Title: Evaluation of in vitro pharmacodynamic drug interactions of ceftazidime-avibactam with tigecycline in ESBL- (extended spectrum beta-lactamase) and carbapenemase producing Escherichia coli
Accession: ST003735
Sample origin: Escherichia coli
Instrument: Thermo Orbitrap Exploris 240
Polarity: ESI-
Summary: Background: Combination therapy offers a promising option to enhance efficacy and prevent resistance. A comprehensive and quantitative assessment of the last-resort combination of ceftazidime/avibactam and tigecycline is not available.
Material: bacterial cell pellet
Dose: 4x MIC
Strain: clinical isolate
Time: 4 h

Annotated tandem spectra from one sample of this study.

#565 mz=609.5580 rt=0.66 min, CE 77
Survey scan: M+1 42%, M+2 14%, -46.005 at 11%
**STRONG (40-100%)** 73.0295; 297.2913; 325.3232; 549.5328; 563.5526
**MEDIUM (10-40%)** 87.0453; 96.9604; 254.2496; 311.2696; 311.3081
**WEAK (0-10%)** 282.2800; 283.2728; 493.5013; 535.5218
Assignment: Composition C37H73N2O4-; not identified further.
Assigned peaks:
- 563.5526 C36H71N2O2- (CH2O2 lost)
- 535.5218 C34H67N2O2- (C3H6O2 lost)
- 493.5013 C33H65O2-
- 325.3232 C20H41N2O-
- 311.3081 C19H39N2O-
- 311.2696 C18H35N2O2-
- 297.2913 C18H37N2O-
- 282.2800 C18H36NO-
- 254.2496 C16H32NO-
- 87.0453 C4H7O2-
- 73.0295 C3H5O2-

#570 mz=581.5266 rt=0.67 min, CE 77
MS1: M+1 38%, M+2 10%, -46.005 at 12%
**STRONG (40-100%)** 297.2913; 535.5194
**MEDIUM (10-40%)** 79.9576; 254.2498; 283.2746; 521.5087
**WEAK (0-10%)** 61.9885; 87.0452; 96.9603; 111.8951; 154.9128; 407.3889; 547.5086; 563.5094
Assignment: Composition C35H69N2O4-; not identified further.
Assigned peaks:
- 535.5194 C34H67N2O2- (CH2O2 lost)
- 407.3889 C27H51O2-
- 297.2913 C18H37N2O-
- 283.2746 C17H35N2O-
- 254.2498 C16H32NO-
- 87.0452 C4H7O2-

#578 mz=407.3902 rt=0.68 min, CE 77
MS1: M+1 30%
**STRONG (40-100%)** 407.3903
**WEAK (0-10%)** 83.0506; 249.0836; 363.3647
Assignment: Composition C27H51O2-; not identified further.
Assigned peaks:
- 407.3903 C27H51O2- (precursor)
- 363.3647 C25H47O- (C2H4O lost)
- 83.0506 C5H7O-
Candidates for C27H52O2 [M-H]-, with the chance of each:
- 1,2-didecylcyclohexane-1-carboxylic acid, CCCCCCCCCCC1CCCCC1(CCCCCCCCCC)C(=O)O (7%)
- 2,4,6-trimethyltetracos-2-enoic acid, CCCCCCCCCCCCCCCCCCC(C)CC(C)C=C(C)C(=O)O (4%)
- other (89%)
